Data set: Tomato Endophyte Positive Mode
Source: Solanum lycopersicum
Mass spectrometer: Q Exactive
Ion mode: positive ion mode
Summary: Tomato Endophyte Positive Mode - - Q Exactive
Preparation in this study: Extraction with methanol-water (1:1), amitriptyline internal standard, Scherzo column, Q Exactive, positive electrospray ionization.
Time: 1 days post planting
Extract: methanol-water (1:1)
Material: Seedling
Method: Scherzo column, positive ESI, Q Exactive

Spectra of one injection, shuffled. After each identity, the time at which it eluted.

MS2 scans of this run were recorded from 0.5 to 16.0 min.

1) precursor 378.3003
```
79.0544   7 C6H7+
81.0700   11 C6H9+
86.0965   31 C5H12N+
93.0699   7 C7H9+
95.0491   15 C6H7O+
95.0855   4 C7H11+
97.1012   8 C7H13+
105.0699   4 C8H9+
107.0854   8 C8H11+
125.0960   6 C8H13O+
163.1116   5 C11H15O+
223.1327   4 C13H19O3+ (C10H21N lost)
275.1994   4 C18H27O2+ (C5H13NO lost)
378.3008   100 C23H40NO3+ (precursor)
```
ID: Composition C23H40NO3+; not identified further. Estimated probability 0.98. Elutes at 13.34 min.

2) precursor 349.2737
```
81.0700   6 C6H9+
93.0699   4 C7H9+
95.0855   6 C7H11+
107.0854   5 C8H11+
109.0647   7 C7H9O+
109.1011   4 C8H13+
119.0856   3 C9H11+
121.1011   4 C9H13+
123.0803   46 C8H11O+
133.1010   3 C10H13+
179.1430   27 C12H19O+ (C10H18O2 lost)
293.2104   18 C18H29O3+ (C4H8 lost)
331.2625   4 C22H35O2+ (H2O lost)
349.2738   100 C22H37O3+ (precursor)
```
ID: Likely formula C22H36O3 ([M+H]+, ion C22H37O3+). Estimated probability 0.75. Elutes at 14.09 min.
Ranked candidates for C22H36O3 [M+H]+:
12,15-Epoxy-13,14-dimethyleicosa-10,12,14-trienoic acid, CCCCCc1oc(C=CCCCCCCCCC(=O)O)c(C)c1C (30%)
none of these (70%)

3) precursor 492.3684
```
79.0544   10 C6H7+
81.0700   13 C6H9+
91.0542   7 C7H7+
93.0699   9 C7H9+
95.0492   17 C6H7O+
95.0855   8 C7H11+
97.1012   9 C7H13+
107.0855   8 C8H11+
109.1012   11 C8H13+
119.0856   7 C9H11+
125.0962   7 C8H13O+
154.1227   19 C9H16NO+
200.1645   13 C11H22NO2+
492.3684   100 C29H50NO5+ (precursor)
```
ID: Tentative composition C29H50NO5+. Estimated probability 0.74. Elutes at 13.70 min.

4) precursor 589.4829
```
81.0700   87 C6H9+
91.0542   41 C7H7+
93.0699   61 C7H9+
95.0855   89 C7H11+
105.0699   55 C8H9+
107.0855   42 C8H11+
109.1011   43 C8H13+
119.0855   58 C9H11+
133.1011   54 C10H13+
147.1168   60 C11H15+
161.1325   46 C12H17+
241.1952   42 C18H25+
259.2054   96 C18H27O+
313.2729   100 C19H37O3+
```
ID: Likely formula C37H64O5 ([M+H]+, ion C37H65O5+). Estimated probability 0.91. Elutes at 14.10 min.

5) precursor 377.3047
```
71.0858   4
81.0700   10 C6H9+
93.0699   4
95.0855   9 C7H11+
107.0855   5 C8H11+
109.0648   12 C7H9O+
109.1012   4
119.0856   5 C9H11+
121.1011   4 C9H13+
123.0804   27 C8H11O+
133.1012   4
179.1430   100 C12H19O+ (C12H22O2 lost)
331.2627   8 C22H35O2+ (C2H6O lost)
377.3051   96 C24H41O3+ (precursor)
```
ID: Likely formula C24H40O3 ([M+H]+, ion C24H41O3+). Estimated probability 0.87. Elutes at 14.18 min.
Ranked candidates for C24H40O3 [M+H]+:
CCCCCc1oc(C=CCCCCCCCCC(=O)OCC)c(C)c1C (in silico) (16%)
none of these (84%)

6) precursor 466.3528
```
79.0545   3 C6H7+
81.0700   5 C6H9+
91.0545   2 C7H7+
93.0700   4 C7H9+
95.0856   5 C7H11+
107.0856   2 C8H11+
109.1013   3 C8H13+
121.1011   2 C9H13+
234.1488   3 C14H20NO2+
304.2255   2
402.3365   5 C26H44NO2+ (CH2O2 + H2O lost)
430.3321   17 C27H44NO3+ (2 H2O lost)
448.3425   36 C27H46NO4+ (H2O lost)
466.3530   100 C27H48NO5+ (precursor)
```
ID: Composition C27H48NO5+; not identified further. Estimated probability 0.99. Elutes at 13.88 min.

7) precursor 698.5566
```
79.0544   4 C6H7+
81.0700   6 C6H9+
91.0542   4
93.0699   5 C7H9+
94.0651   12 C6H8N+
95.0855   5 C7H11+
119.0856   4
250.2528   5 C17H32N+
262.2527   100 C18H32N+
263.2564   6
280.2629   9 C18H34NO+
500.4832   6 C34H62NO+ (C6H14O7 lost)
518.4924   13 C34H64NO2+ (C6H12O6 lost)
680.5479   5 C40H74NO7+ (H2O lost)
```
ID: Likely formula C40H75NO8 ([M+H]+, ion C40H76NO8+). Estimated probability 0.99. Elutes at 13.78 min.

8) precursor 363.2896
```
81.0700   9 C6H9+
95.0855   10 C7H11+
107.0855   7 C8H11+
109.0648   7
109.1012   7 C8H13+
119.0855   6 C9H11+
123.0804   44 C8H11O+
137.0961   5 C9H13O+
179.1430   20 C12H19O+ (C11H20O2 lost)
193.1591   6 C13H21O+ (C10H18O2 lost)
275.2008   7
307.2262   10
331.2636   7
363.2897   100 C23H39O3+ (precursor)
```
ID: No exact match. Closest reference: FA 18:3 ethyl ester ([M+H]+ 307.2632), shifted by +56.0262 (+C3H4O). That gives C23H38O3 ([M+H]+). The scaffold is a hypothesis. Elutes at 13.97 min.

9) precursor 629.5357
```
81.0701   47 C6H9+
83.0857   55 C6H11+
93.0699   25 C7H9+
95.0855   47 C7H11+
97.1012   44 C7H13+
109.1012   28 C8H13+
121.1012   35 C9H13+
135.1168   28 C10H15+
237.2212   25 C16H29O+
311.2574   26 C19H35O3+
329.2685   99 C19H37O4+
339.2896   28 C21H39O3+
357.3002   100 C21H41O4+
611.5251   28 C37H71O6+ (H2O lost)
```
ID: C37H73O7+ fits the precursor and fragments; [M+H]+ of C37H72O7. Structure not assigned. Elutes at 13.90 min.

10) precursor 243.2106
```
81.0700   24 C6H9+ (C12H18 lost)
91.0542   13 C7H7+ (C11H20 lost)
95.0856   19 C7H11+ (C11H16 lost)
105.0700   11 C8H9+ (C10H18 lost)
119.0856   12 C9H11+ (C9H16 lost)
131.0856   29 C10H11+ (C8H16 lost)
145.1012   23 C11H13+ (C7H14 lost)
147.1169   16 C11H15+ (C7H12 lost)
159.1169   16 C12H15+ (C6H12 lost)
161.1328   14 C12H17+ (C6H10 lost)
173.1326   20 C13H17+ (C5H10 lost)
178.9596   12
187.1480   14 C14H19+ (C4H8 lost)
243.2108   100 C18H27+ (precursor)
```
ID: Composition C18H27+; not identified further. Estimated probability 1.00. Elutes at 13.59 min.
Ranked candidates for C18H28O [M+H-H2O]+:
CCC=CCC=CCC=CC=CC(O)CC=CCC (in silico) (4%)
CCC=CCC=CC=CC(O)CC=CCC=CCC (in silico) (3%)
CCC=CCC=CCC=CCC=CC=CC(O)CC (in silico) (3%)
none of these (90%)

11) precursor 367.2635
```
91.0543   42 C7H7+
93.0700   70 C7H9+
95.0856   49 C7H11+
105.0700   73 C8H9+
107.0856   62 C8H11+
109.1013   54 C8H13+
119.0856   100 C9H11+
121.1013   45 C9H13+
131.0856   66 C10H11+
133.1013   65 C10H13+
145.1013   70 C11H13+
157.1014   54 C12H13+
159.1170   41 C12H15+
161.0962   54 C11H13O+
```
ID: Composition C25H35O2+; not identified further. Likely class: Prenol lipids. Estimated probability 0.99. Elutes at 13.46 min.
Ranked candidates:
CC(C=O)=CC=CC=C(C)C=CC=C(C)C=CC1C(C)=CC(O)CC1(C)C as [M+H]+ (19%)
CC(C=O)=CC=CC=C(C)C=CC=C(C)C=CC1(O)C(C)(C)CCCC1(C)O as [M+H-H2O]+ (8%)
none of these (73%)

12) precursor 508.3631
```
79.0544   18 C6H7+
80.0496   24 C5H6N+
97.1012   27 C7H13+
109.1012   20 C8H13+
125.0961   25 C8H13O+
139.1117   52 C9H15O+
154.1226   39 C9H16NO+
172.1332   27 C9H18NO2+
192.1382   29 C12H18NO+
292.2265   41 C18H30NO2+
310.2370   70 C18H32NO3+ (C11H18O3 lost)
338.2687   39 C20H36NO3+ (C9H14O3 lost)
490.3525   26 C29H48NO5+ (H2O lost)
508.3633   100 C29H50NO6+ (precursor)
```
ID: Tentative composition C29H50NO6+. Estimated probability 0.78. Elutes at 13.33 min.

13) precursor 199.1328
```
79.0544   29 C6H7+ (C5H12O3 lost)
81.0700   15 C6H9+ (C5H10O3 lost)
83.0494   4 C5H7O+ (C6H12O2 lost)
83.0857   45 C6H11+ (C5H8O3 lost)
91.0542   5 C7H7+ (C4H12O3 lost)
93.0699   14 C7H9+ (C4H10O3 lost)
97.1012   100 C7H13+ (C4H6O3 lost)
107.0855   41 C8H11+ (C3H8O3 lost)
111.0805   4
117.0700   3
125.0962   61 C8H13O+ (C3H6O2 lost)
135.0804   13 C9H11O+ (C2H8O2 lost)
```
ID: Composition C11H19O3+; not identified further. Estimated probability 1.00. Elutes at 13.38 min.
Ranked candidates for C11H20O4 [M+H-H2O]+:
azelaic acid monoethyl ester, CCOC(=O)CCCCCCCC(=O)O (16%)
none of these (84%)

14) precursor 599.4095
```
81.0700   39 C6H9+
93.0699   58 C7H9+
95.0856   40 C7H11+
105.0699   66 C8H9+
107.0856   55 C8H11+
109.1013   45 C8H13+
119.0856   75 C9H11+
121.1012   100 C9H13+
131.0856   46 C10H11+
133.1012   55 C10H13+
145.1012   75 C11H13+
157.1013   48 C12H13+
159.1169   45 C12H15+
173.1326   40 C13H17+
```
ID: Composition C40H55O4+; not identified further. Estimated probability 0.94. Elutes at 13.83 min.

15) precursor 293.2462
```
71.0858   8 C5H11+
79.0544   5 C6H7+
81.0336   11 C5H5O+
81.0700   10 C6H9+
91.0542   5 C7H7+
93.0699   7 C7H9+
95.0491   14 C6H7O+ (C13H26O lost)
95.0855   12 C7H11+ (C12H22O2 lost)
99.0804   7 C6H11O+ (C13H22O lost)
109.1012   5 C8H13+ (C11H20O2 lost)
125.0961   5 C8H13O+ (C11H20O lost)
151.1118   100 C10H15O+ (C9H18O lost)
177.1274   10 C12H17O+ (C7H16O lost)
275.2001   9
```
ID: Composition C19H33O2+; not identified further. Estimated probability 0.91. Elutes at 13.32 min.

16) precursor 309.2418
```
79.0543   17 C6H7+
81.0700   21 C6H9+
93.0699   22 C7H9+
95.0855   23 C7H11+
107.0855   21 C8H11+
119.0856   13 C9H11+ (C10H22O3 lost)
121.1011   13 C9H13+ (C10H20O3 lost)
161.1324   13 C12H17+ (C7H16O3 lost)
165.1274   13 C11H17O+ (C8H16O2 lost)
181.1223   12 C11H17O2+ (C8H16O lost)
241.1952   16 C18H25+ (CH8O3 lost)
249.2211   15 C17H29O+ (C2H4O2 lost)
259.2057   20 C18H27O+ (CH6O2 lost)
277.2158   100 C18H29O2+ (CH4O lost)
```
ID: Composition C19H33O3+; not identified further. Estimated probability 1.00. Elutes at 13.34 min.

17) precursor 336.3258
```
81.0701   95 C6H9+
83.0857   53 C6H11+
93.0699   29 C7H9+
95.0856   100 C7H11+
97.1012   42 C7H13+
107.0855   25 C8H11+
109.1013   55 C8H13+
121.1012   27 C9H13+
123.1168   28 C9H15+
133.1012   23 C10H13+
135.1169   26 C10H15+
301.2883   37 C22H37+ (H2O + NH3 lost)
319.2994   73 C22H39O+ (NH3 lost)
336.3253   48 C22H42NO+ (precursor)
```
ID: Likely formula C22H41NO ([M+H]+, ion C22H42NO+). Estimated probability 0.95. Elutes at 13.74 min.

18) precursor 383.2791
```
79.0544   6 C6H7+
81.0701   11 C6H9+
95.0856   7 C7H11+
97.1012   12 C7H13+
107.0856   6 C8H11+
119.0855   5 C9H11+
125.0962   100 C8H13O+
133.1011   6 C10H13+
179.1067   20 C11H15O2+
263.2003   10 C17H27O2+ (C5H12O3 lost)
273.1847   7
291.1951   69
319.2267   14 C20H31O3+ (C2H8O2 lost)
337.2371   9 C20H33O4+ (C2H6O lost)
```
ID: Likely formula C22H38O5 ([M+H]+, ion C22H39O5+). Estimated probability 0.91. Elutes at 13.57 min.

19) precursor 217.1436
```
79.0544   15 C6H7+ (C5H14O4 lost)
81.0700   15 C6H9+ (C5H12O4 lost)
83.0856   38 C6H11+ (C5H10O4 lost)
91.0543   21 C7H7+ (C4H14O4 lost)
93.0699   17 C7H9+ (C4H12O4 lost)
97.1012   100 C7H13+ (C4H8O4 lost)
107.0857   38 C8H11+ (C3H10O4 lost)
109.1009   6 C8H13+ (C3H8O4 lost)
117.0701   6 C9H9+ (C2H12O4 lost)
125.0962   100 C8H13O+ (C3H8O3 lost)
135.0804   30 C9H11O+ (C2H10O3 lost)
153.0909   21 C9H13O2+ (C2H8O2 lost)
171.1015   10 C9H15O3+ (C2H6O lost)
217.1416   32 C11H21O4+ (precursor)
```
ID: Composition C11H21O4+; not identified further. Estimated probability 1.00. Elutes at 13.39 min.

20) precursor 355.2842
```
79.0544   30 C6H7+
81.0701   45 C6H9+
93.0700   48 C7H9+
95.0856   48 C7H11+
97.1012   21 C7H13+
107.0856   29 C8H11+
109.1013   45 C8H13+
119.0856   26 C9H11+
121.1013   27 C9H13+
135.1169   21 C10H15+
137.0962   22 C9H13O+
277.2160   100 C18H29O2+ (C3H10O2 lost)
309.2422   29 C19H33O3+ (C2H6O lost)
355.2822   44 C21H39O4+ (precursor)
```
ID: Likely formula C21H38O4 ([M+H]+, ion C21H39O4+). Likely class: Fatty Acyls. Estimated probability 0.91. Elutes at 13.81 min.

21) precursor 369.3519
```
81.0701   37 C6H9+
83.0857   17 C6H11+
93.0699   19 C7H9+
95.0856   43 C7H11+
105.0700   23 C8H9+
107.0856   20 C8H11+
109.1013   41 C8H13+
119.0856   18 C9H11+
121.1013   18 C9H13+
133.1013   19 C10H13+
135.1169   33 C10H15+
147.1169   64 C11H15+
161.1326   50 C12H17+
369.3518   100 C27H45+ (precursor)
```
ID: Composition C27H45+; not identified further. Estimated probability 1.00. Elutes at 13.86 min.

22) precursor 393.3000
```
81.0701   29 C6H9+
85.0649   25 C5H9O+
93.0700   25 C7H9+
95.0856   25 C7H11+
107.0856   32 C8H11+
109.0649   27 C7H9O+
121.1012   18 C9H13+
135.0805   45 C9H11O+
135.1168   21 C10H15+
177.1275   30 C12H17O+
263.2005   33 C17H27O2+ (C7H14O2 lost)
347.2585   100 C22H35O3+ (C2H6O lost)
375.2898   91 C24H39O3+ (H2O lost)
393.3001   46 C24H41O4+ (precursor)
```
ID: Tentative composition C24H41O4+. Estimated probability 0.86. Elutes at 13.76 min.

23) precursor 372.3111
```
79.0545   16 C6H7+
81.0701   30 C6H9+
88.0758   15
93.0700   27 C7H9+
95.0855   30 C7H11+
107.0856   17 C8H11+
109.1012   39 C8H13+
119.0857   19 C9H11+
121.1013   19 C9H13+
135.1170   13 C10H15+
137.0963   21 C9H13O+
173.1174   17 C9H17O3+ (C12H25NO lost)
277.2159   100 C18H29O2+ (C3H13NO2 lost)
309.2420   36 C19H33O3+ (C2H9NO lost)
```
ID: Tentative composition C21H42NO4+. Estimated probability 0.86. Elutes at 13.82 min.

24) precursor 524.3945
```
79.0544   7 C6H7+
81.0700   11 C6H9+
93.0699   15 C7H9+
95.0855   100 C7H11+
97.1012   8 C7H13+
109.1012   10 C8H13+
119.0856   7 C9H11+
154.1226   10 C9H16NO+
292.2265   11 C18H30NO2+
320.2218   51 C19H30NO3+
380.2800   7 C22H38NO4+ (C8H16O2 lost)
384.2747   67 C21H38NO5+ (C9H16O lost)
492.3681   32 C29H50NO5+ (CH4O lost)
524.3950   68 C30H54NO6+ (precursor)
```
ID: Composition C30H54NO6+; not identified further. Estimated probability 0.93. Elutes at 13.61 min.

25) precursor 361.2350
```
135.0802   5 C9H11O+
177.1275   3 C12H17O+ (C8H17NaO3 lost)
223.1307   8 C11H20NaO3+ (C9H14O lost)
343.2247   58 C20H32NaO3+ (H2O lost)
361.2355   100 C20H34NaO4+ (precursor)
```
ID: Likely formula C20H34O4 ([M+Na]+, ion C20H34NaO4+). Estimated probability 0.97. Elutes at 13.50 min.

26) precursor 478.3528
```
79.0545   10 C6H7+
81.0700   13 C6H9+
91.0542   6 C7H7+
93.0700   9 C7H9+
95.0492   17 C6H7O+
95.0855   8 C7H11+
97.1012   9 C7H13+
105.0700   5 C8H9+
107.0855   8 C8H11+
109.1012   9 C8H13+
125.0961   7 C8H13O+
154.1227   16 C9H16NO+
186.1489   17 C10H20NO2+
478.3528   100 C28H48NO5+ (precursor)
```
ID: Tentative composition C28H48NO5+. Estimated probability 0.78. Elutes at 13.42 min.

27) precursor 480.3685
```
79.0545   6 C6H7+
81.0701   9 C6H9+
93.0700   7 C7H9+
95.0856   8 C7H11+
97.1012   8 C7H13+
107.0856   6 C8H11+
109.1013   10 C8H13+
125.0962   6 C8H13O+
154.1227   15 C9H16NO+
165.1275   5 C11H17O+
186.1490   16 C10H20NO2+
277.2160   7 C18H29O2+
295.2261   5 C18H31O3+ (C10H19NO2 lost)
480.3686   100 C28H50NO5+ (precursor)
```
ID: C28H50NO5+ fits the precursor and fragments; [M+H]+ of C28H49NO5. Structure not assigned. Elutes at 13.87 min.

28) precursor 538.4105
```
81.0701   10 C6H9+
93.0700   12 C7H9+
95.0856   100 C7H11+
97.1012   11 C7H13+
109.1013   10 C8H13+
240.1960   44 C14H26NO2+
282.2781   15 C18H36NO+
320.2226   20 C19H30NO3+
322.2742   10 C20H36NO2+
338.2696   10 C20H36NO3+
384.2747   34 C21H38NO5+ (C10H18O lost)
492.3684   16 C29H50NO5+ (C2H6O lost)
520.4004   23 C31H54NO5+ (H2O lost)
538.4109   66 C31H56NO6+ (precursor)
```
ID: Composition C31H56NO6+; not identified further. Estimated probability 0.96. Elutes at 13.93 min.

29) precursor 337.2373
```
79.0544   18 C6H7+
81.0700   23 C6H9+
93.0699   19 C7H9+
95.0855   20 C7H11+
97.1012   12 C7H13+
107.0855   17 C8H11+
109.1013   23 C8H13+
133.1013   14 C10H13+
165.0912   31 C10H13O2+ (C10H20O2 lost)
179.1068   97 C11H15O2+ (C9H18O2 lost)
193.1225   19 C12H17O2+ (C8H16O2 lost)
263.2000   19 C17H27O2+ (C3H6O2 lost)
273.1842   12 C18H25O2+ (C2H8O2 lost)
291.1942   100 C18H27O3+ (C2H6O lost)
```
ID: Composition C20H33O4+; not identified further. Estimated probability 1.00. Elutes at 13.39 min.

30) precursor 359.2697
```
134.0840   8 C8H10N2+•
135.0916   6 C8H11N2+
145.0764   2 C9H9N2+
146.0833   2
147.0917   4 C9H11N2+
159.0916   5 C10H11N2+
160.0997   2
161.1076   4 C10H13N2+ (C12H22O2 lost)
173.1070   2 C11H13N2+ (C11H22O2 lost)
216.1624   4 C14H20N2+•
217.1713   2
231.1856   20 C15H23N2+ (C7H12O2 lost)
341.2590   19 C22H33N2O+ (H2O lost)
359.2698   100 C22H35N2O2+ (precursor)
```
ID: Ion C22H35N2O2+; neutral C22H34N2O2, RDBE 7; structure open. Elutes at 13.62 min.
